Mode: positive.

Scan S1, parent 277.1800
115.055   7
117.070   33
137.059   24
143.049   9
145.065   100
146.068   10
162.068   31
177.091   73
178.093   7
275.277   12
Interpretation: Putatively 6-Gingerol (C17H26O4, [M+H-H2O]+): CCCCCC(O)CC(=O)CCc1ccc(O)c(OC)c1. Belongs to Benzenoids > Phenols. tR 345 s.
Peaks: 115.055 = C9H7+ (C8H18O3 lost); 117.070 = C9H9+ (C8H16O3 lost); 137.059 = C8H9O2+ (C9H16O lost); 143.049 = C10H7O+ (C7H18O2 lost); 145.065 = C10H9O+ (C7H16O2 lost); 162.068 = C10H10O2+•; 177.091 = C11H13O2+ (C6H12O lost)

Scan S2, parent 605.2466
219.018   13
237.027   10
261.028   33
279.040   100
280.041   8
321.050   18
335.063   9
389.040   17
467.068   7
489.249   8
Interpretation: No confident match or formula. tR 303 s.

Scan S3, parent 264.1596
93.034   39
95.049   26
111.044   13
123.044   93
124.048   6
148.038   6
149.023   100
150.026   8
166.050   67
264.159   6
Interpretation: Ion formula C15H22NO3+; adduct and structure open. Likely class: Benzodioxoles. tR 371 s.
Peaks: 93.034 = C6H5O+ (C9H17NO2 lost); 95.049 = C6H7O+ (C9H15NO2 lost); 111.044 = C6H7O2+ (C9H15NO lost); 123.044 = C7H7O2+ (C8H15NO lost); 148.038 = C8H6NO2+ (C7H16O lost); 149.023 = C8H5O3+ (C7H17N lost); 166.050 = C8H8NO3+ (C7H14 lost); 264.159 = precursor

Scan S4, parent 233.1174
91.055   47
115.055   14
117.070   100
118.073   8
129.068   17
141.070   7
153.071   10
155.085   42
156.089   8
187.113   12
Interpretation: Putatively Dihydrokavain (C14H16O3, [M+H]+): COC1=CC(=O)OC(CCc2ccccc2)C1. Belongs to Phenylpropanoids and polyketides / Kavalactones. tR 334 s.
Peaks: 91.055 = C7H7+ benzyl/tropylium; 115.055 = C9H7+ (C5H10O3 lost); 117.070 = C9H9+ (C5H8O3 lost); 141.070 = C11H9+ (C3H8O3 lost); 155.085 = C12H11+ (C2H6O3 lost)

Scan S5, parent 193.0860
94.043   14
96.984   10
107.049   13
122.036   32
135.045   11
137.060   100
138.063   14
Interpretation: Ion formula C11H13O3+; adduct and structure open. Likely class: Phenols. tR 367 s.
Peaks: 107.049 = C7H7O+ (C4H6O2 lost); 122.036 = C7H6O2+•; 135.045 = C8H7O2+ (C3H6O lost); 137.060 = C8H9O2+ (C3H4O lost)

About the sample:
Source given for the study: food metagenome
MS platform: maXis
Study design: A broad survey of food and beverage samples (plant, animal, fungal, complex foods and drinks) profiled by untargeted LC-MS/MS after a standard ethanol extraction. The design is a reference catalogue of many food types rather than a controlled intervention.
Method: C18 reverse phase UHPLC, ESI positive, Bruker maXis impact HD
Extract: ethanol-water (19:1)
Food category: food_source_plant
Setting: solid material, frozen
Material: spice_mix_indian
Study: GFOP - Food - Beverage - Data set 1
Keywords: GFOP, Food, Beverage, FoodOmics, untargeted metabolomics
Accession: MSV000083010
